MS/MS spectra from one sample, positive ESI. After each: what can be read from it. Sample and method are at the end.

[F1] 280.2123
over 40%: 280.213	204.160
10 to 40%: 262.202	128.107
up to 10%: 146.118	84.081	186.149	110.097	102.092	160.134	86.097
C13H30NO5+; most likely C13H29NO5 as [M+H]+. No structure assigned. (p = 0.92). tR 97 s.
Peaks: 280.213 = C13H30NO5+ precursor | 262.202 = C13H28NO4+ (loss of H2O) | 204.160 = C10H22NO3+ (loss of C3H8O2) | 186.149 = C10H20NO2+ (loss of C3H10O3) | 146.118 = C7H16NO2+ | 128.107 = C7H14NO+ | 110.097 = C7H12N+ | 102.092 = C5H12NO+ | 84.081 = C5H10N+

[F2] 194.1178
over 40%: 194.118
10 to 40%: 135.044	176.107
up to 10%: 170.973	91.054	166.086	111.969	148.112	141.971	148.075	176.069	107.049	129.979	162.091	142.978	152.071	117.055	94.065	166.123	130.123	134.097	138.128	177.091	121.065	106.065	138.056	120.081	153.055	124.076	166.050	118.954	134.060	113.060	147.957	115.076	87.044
The ion is C11H16NO2+. (p = 0.98). tR 95 s.
Peaks: 194.118 = C11H16NO2+ precursor | 177.091 = C11H13O2+ (loss of NH3) | 176.107 = C11H14NO+ (loss of H2O) | 166.123 = C10H16NO+ (loss of CO) | 166.086 = C9H12NO2+ (loss of C2H4) | 162.091 = C10H12NO+ (loss of CH4O) | 152.071 = C8H10NO2+ (loss of C3H6) | 148.112 = C10H14N+ (loss of CH2O2) | 148.075 = C9H10NO+ (loss of C2H6O) | 138.128 = C9H16N+ (loss of C2O2) | 135.044 = C8H7O2+ (loss of C3H9N) | 134.097 = C9H12N+ (loss of C2H4O2) | 134.060 = C8H8NO+ (loss of C3H8O) | 124.076 = C7H10NO+ (loss of C4H6O) | 121.065 = C8H9O+ (loss of C3H7NO) | 120.081 = C8H10N+ (loss of C3H6O2) | 115.076 = C6H11O2+ (loss of C5H5N) | 113.060 = C6H9O2+ (loss of C5H7N) | 107.049 = C7H7O+ (loss of C4H9NO) | 106.065 = C7H8N+ (loss of C4H8O2) | 94.065 = C6H8N+ | 91.054 = C7H7+ | 87.044 = C4H7O2+

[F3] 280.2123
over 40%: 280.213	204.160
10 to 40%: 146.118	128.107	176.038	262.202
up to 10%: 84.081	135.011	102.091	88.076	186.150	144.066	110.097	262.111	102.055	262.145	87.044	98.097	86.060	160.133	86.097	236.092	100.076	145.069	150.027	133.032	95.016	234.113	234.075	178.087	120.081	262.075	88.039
Tentative composition C13H30NO5+. (p = 0.82). tR 109 s.
Peaks: 280.213 = C13H30NO5+ precursor | 262.202 = C13H28NO4+ (loss of H2O) | 204.160 = C10H22NO3+ (loss of C3H8O2) | 186.150 = C10H20NO2+ (loss of C3H10O3) | 146.118 = C7H16NO2+ | 144.066 = C6H10NO3+ | 128.107 = C7H14NO+ | 110.097 = C7H12N+ | 102.091 = C5H12NO+ | 102.055 = C4H8NO2+ | 88.076 = C4H10NO+ | 84.081 = C5H10N+

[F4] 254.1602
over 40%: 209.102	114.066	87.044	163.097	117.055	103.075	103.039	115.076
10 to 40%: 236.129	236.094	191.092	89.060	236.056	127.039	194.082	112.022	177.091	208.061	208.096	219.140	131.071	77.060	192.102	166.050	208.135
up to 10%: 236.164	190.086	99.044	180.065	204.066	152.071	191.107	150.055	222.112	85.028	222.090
C10H24NO6+; most likely C10H20O6 as [M+NH4]+. No structure assigned. (p = 0.94). tR 102 s.
Peaks: 209.102 = C8H17O6+ (loss of C2H7N) | 191.092 = C8H15O5+ (loss of C2H9NO) | 163.097 = C7H15O4+ (loss of C3H9NO2) | 152.071 = C8H10NO2+ | 131.071 = C6H11O3+ | 127.039 = C6H7O3+ | 117.055 = C5H9O3+ | 115.076 = C6H11O2+ | 103.075 = C5H11O2+ | 103.039 = C4H7O3+ | 99.044 = C5H7O2+ | 89.060 = C4H9O2+ | 87.044 = C4H7O2+ | 85.028 = C4H5O2+ | 77.060 = C3H9O2+

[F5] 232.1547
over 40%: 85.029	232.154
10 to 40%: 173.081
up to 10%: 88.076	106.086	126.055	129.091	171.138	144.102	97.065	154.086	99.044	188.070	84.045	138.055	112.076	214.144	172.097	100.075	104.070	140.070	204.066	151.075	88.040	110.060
Level 3: CAR 4:0 | C11H21NO4 | [M+H]+. The spectrum gives chain length, not branching or attachment site. tR 101 s.
Peaks: 232.154 = C11H22NO4+ precursor | 173.081 = C8H13O4+ (loss of C3H9N) | 126.055 = C6H8NO2+ | 106.086 = C4H12NO2+ | 88.076 = C4H10NO+ | 85.029 = C4H5O2+

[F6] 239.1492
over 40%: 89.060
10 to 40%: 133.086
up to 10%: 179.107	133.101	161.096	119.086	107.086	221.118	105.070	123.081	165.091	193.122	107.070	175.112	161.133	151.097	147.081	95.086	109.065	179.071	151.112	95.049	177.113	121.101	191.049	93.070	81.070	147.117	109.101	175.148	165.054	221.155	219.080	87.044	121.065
The ion is C10H23O6+. Class: Organooxygen compounds. May be an in-source fragment. (p = 1.00). tR 103 s.
Peaks: 119.086 = C9H11+ | 107.086 = C8H11+ | 89.060 = C4H9O2+

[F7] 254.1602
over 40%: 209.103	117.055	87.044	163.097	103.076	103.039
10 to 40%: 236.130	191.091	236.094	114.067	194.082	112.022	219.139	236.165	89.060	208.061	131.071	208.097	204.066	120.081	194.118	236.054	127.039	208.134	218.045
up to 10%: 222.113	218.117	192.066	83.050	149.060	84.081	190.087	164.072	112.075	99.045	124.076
C10H24NO6+; most likely C10H20O6 as [M+NH4]+. No structure assigned. (p = 0.94). tR 84 s.
Peaks: 209.103 = C8H17O6+ (loss of C2H7N) | 191.091 = C8H15O5+ (loss of C2H9NO) | 163.097 = C7H15O4+ (loss of C3H9NO2) | 131.071 = C6H11O3+ | 127.039 = C6H7O3+ | 117.055 = C5H9O3+ | 103.076 = C5H11O2+ | 103.039 = C4H7O3+ | 99.045 = C5H7O2+ | 89.060 = C4H9O2+ | 87.044 = C4H7O2+ | 83.050 = C5H7O+

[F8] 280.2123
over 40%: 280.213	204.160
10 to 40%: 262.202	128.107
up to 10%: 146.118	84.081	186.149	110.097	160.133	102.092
C13H30NO5+; most likely C13H29NO5 as [M+H]+. No structure assigned. (p = 0.92). tR 92 s.
Peaks: 280.213 = C13H30NO5+ precursor | 262.202 = C13H28NO4+ (loss of H2O) | 204.160 = C10H22NO3+ (loss of C3H8O2) | 186.149 = C10H20NO2+ (loss of C3H10O3) | 160.133 = C8H18NO2+ | 146.118 = C7H16NO2+ | 128.107 = C7H14NO+ | 110.097 = C7H12N+ | 84.081 = C5H10N+

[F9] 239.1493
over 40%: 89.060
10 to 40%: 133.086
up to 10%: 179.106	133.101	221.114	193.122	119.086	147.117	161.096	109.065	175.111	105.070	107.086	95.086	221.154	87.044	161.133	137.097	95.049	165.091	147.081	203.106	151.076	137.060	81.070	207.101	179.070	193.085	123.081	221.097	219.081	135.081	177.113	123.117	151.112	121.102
C10H23O6+; most likely C10H22O6 as [M+H]+. No structure assigned. (p = 0.93). tR 91 s.
Peaks: 119.086 = C9H11+ | 109.065 = C7H9O+ | 107.086 = C8H11+ | 105.070 = C8H9+ | 95.086 = C7H11+ | 89.060 = C4H9O2+ | 87.044 = C4H7O2+
Candidates for C10H22O6 [M+H]+, with the chance of each: 34% pentaethylene glycol, OCCOCCOCCOCCOCCO | 66% not listed

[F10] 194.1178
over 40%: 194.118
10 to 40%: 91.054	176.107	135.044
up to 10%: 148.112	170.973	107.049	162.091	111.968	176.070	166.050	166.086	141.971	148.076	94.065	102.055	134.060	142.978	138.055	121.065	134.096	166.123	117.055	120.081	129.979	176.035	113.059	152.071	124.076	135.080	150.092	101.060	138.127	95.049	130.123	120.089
C11H16NO2+; most likely C11H15NO2 as [M+H]+. No structure assigned. (p = 0.81). tR 107 s.
Peaks: 194.118 = C11H16NO2+ precursor | 176.107 = C11H14NO+ (loss of H2O) | 166.123 = C10H16NO+ (loss of CO) | 166.086 = C9H12NO2+ (loss of C2H4) | 162.091 = C10H12NO+ (loss of CH4O) | 152.071 = C8H10NO2+ (loss of C3H6) | 150.092 = C9H12NO+ (loss of C2H4O) | 148.112 = C10H14N+ (loss of CH2O2) | 148.076 = C9H10NO+ (loss of C2H6O) | 138.127 = C9H16N+ (loss of C2O2) | 138.055 = C7H8NO2+ (loss of C4H8) | 135.080 = C9H11O+ (loss of C2H5NO) | 135.044 = C8H7O2+ (loss of C3H9N) | 134.096 = C9H12N+ (loss of C2H4O2) | 134.060 = C8H8NO+ (loss of C3H8O) | 124.076 = C7H10NO+ (loss of C4H6O) | 121.065 = C8H9O+ (loss of C3H7NO) | 120.081 = C8H10N+ (loss of C3H6O2) | 113.059 = C6H9O2+ (loss of C5H7N) | 107.049 = C7H7O+ (loss of C4H9NO) | 102.055 = C4H8NO2+ (loss of C7H8) | 101.060 = C5H9O2+ (loss of C6H7N) | 95.049 = C6H7O+ (loss of C5H9NO) | 94.065 = C6H8N+ | 91.054 = C7H7+

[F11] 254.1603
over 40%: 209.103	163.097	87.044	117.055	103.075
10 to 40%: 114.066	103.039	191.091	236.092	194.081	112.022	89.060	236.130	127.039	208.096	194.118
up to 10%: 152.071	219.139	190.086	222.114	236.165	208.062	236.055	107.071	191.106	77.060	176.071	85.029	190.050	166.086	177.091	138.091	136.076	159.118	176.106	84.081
C10H24NO6+; most likely C10H20O6 as [M+NH4]+. No structure assigned. (p = 0.94). tR 90 s.
Peaks: 209.103 = C8H17O6+ (loss of C2H7N) | 191.091 = C8H15O5+ (loss of C2H9NO) | 166.086 = C9H12NO2+ (loss of CH12O4) | 163.097 = C7H15O4+ (loss of C3H9NO2) | 152.071 = C8H10NO2+ | 127.039 = C6H7O3+ | 117.055 = C5H9O3+ | 107.071 = C4H11O3+ | 103.075 = C5H11O2+ | 103.039 = C4H7O3+ | 89.060 = C4H9O2+ | 87.044 = C4H7O2+ | 85.029 = C4H5O2+ | 77.060 = C3H9O2+

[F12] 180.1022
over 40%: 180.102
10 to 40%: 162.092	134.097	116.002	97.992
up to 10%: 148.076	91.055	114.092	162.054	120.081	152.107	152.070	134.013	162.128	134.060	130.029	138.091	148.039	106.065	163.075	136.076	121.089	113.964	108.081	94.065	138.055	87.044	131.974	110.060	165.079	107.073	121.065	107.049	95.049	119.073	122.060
C10H14NO2+; most likely C10H13NO2 as [M+H]+. No structure assigned. (p = 0.92). tR 93 s.
Peaks: 180.102 = C10H14NO2+ precursor | 163.075 = C10H11O2+ (loss of NH3) | 162.092 = C10H12NO+ (loss of H2O) | 152.107 = C9H14NO+ (loss of CO) | 148.076 = C9H10NO+ (loss of CH4O) | 138.091 = C8H12NO+ (loss of C2H2O) | 138.055 = C7H8NO2+ (loss of C3H6) | 136.076 = C8H10NO+ (loss of C2H4O) | 134.097 = C9H12N+ (loss of CH2O2) | 134.060 = C8H8NO+ (loss of C2H6O) | 120.081 = C8H10N+ (loss of C2H4O2) | 114.092 = C6H12NO+ (loss of C4H2O) | 108.081 = C7H10N+ (loss of C3H4O2) | 106.065 = C7H8N+ (loss of C3H6O2) | 94.065 = C6H8N+ (loss of C4H6O2) | 91.055 = C7H7+ (loss of C3H7NO2) | 87.044 = C4H7O2+ (loss of C6H7N)
Candidates for C10H13NO2 [M+H]+, with the chance of each: 20% fusaric acid, CCCCc1ccc(C(=O)O)nc1 | 4% 3-(5-ethyl-2-pyridinyl)propanoic acid, CCc1ccc(CCC(=O)O)nc1 | 76% not listed

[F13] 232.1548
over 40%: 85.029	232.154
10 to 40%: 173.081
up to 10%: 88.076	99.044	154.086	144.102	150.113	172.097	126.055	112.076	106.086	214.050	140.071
[M+H]+ of CAR 4:0, C11H21NO4 (rule-based lipid annotation). tR 113 s.
Peaks: 232.154 = C11H22NO4+ precursor | 173.081 = C8H13O4+ (loss of C3H9N) | 99.044 = C5H7O2+ | 88.076 = C4H10NO+ | 85.029 = C4H5O2+

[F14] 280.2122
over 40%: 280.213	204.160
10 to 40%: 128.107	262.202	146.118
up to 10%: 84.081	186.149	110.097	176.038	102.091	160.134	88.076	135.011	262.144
C13H30NO5+; most likely C13H29NO5 as [M+H]+. No structure assigned. (p = 0.80). tR 103 s.
Peaks: 280.213 = C13H30NO5+ precursor | 262.202 = C13H28NO4+ (loss of H2O) | 204.160 = C10H22NO3+ (loss of C3H8O2) | 186.149 = C10H20NO2+ (loss of C3H10O3) | 146.118 = C7H16NO2+ | 128.107 = C7H14NO+ | 110.097 = C7H12N+ | 102.091 = C5H12NO+ | 84.081 = C5H10N+

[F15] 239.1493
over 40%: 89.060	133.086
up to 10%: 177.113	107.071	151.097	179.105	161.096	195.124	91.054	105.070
The ion is C10H23O6+. Class: Organooxygen compounds. May be an in-source fragment. (p = 1.00). tR 109 s.
Peaks: 89.060 = C4H9O2+

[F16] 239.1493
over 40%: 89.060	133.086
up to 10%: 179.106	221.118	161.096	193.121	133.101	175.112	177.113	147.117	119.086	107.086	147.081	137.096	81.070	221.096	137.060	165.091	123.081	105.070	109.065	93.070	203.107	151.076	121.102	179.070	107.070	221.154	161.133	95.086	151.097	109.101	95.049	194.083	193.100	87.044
The ion is C10H23O6+. Class: Organooxygen compounds. May be an in-source fragment. (p = 1.00). tR 97 s.
Peaks: 177.113 = C8H17O4+ (loss of C2H6O2) | 119.086 = C9H11+ | 107.086 = C8H11+ | 89.060 = C4H9O2+

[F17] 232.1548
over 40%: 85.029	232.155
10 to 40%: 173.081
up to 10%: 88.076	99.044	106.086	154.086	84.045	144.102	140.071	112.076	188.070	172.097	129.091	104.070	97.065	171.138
Fragments are those of a acylcarnitine. Mass fits CAR 4:0, C11H21NO4, as [M+H]+. The spectrum gives chain length, not branching or attachment site. tR 107 s.
Peaks: 232.155 = C11H22NO4+ precursor | 173.081 = C8H13O4+ (loss of C3H9N) | 99.044 = C5H7O2+ | 88.076 = C4H10NO+ | 85.029 = C4H5O2+

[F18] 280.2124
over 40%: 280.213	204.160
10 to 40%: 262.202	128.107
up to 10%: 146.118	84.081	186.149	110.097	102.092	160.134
C13H30NO5+; most likely C13H29NO5 as [M+H]+. No structure assigned. (p = 0.92). tR 86 s.
Peaks: 280.213 = C13H30NO5+ precursor | 262.202 = C13H28NO4+ (loss of H2O) | 204.160 = C10H22NO3+ (loss of C3H8O2) | 186.149 = C10H20NO2+ (loss of C3H10O3) | 146.118 = C7H16NO2+ | 128.107 = C7H14NO+ | 110.097 = C7H12N+ | 102.092 = C5H12NO+ | 84.081 = C5H10N+

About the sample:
Source given for the study: environmental samples
Acquired on: Q Exactive
Study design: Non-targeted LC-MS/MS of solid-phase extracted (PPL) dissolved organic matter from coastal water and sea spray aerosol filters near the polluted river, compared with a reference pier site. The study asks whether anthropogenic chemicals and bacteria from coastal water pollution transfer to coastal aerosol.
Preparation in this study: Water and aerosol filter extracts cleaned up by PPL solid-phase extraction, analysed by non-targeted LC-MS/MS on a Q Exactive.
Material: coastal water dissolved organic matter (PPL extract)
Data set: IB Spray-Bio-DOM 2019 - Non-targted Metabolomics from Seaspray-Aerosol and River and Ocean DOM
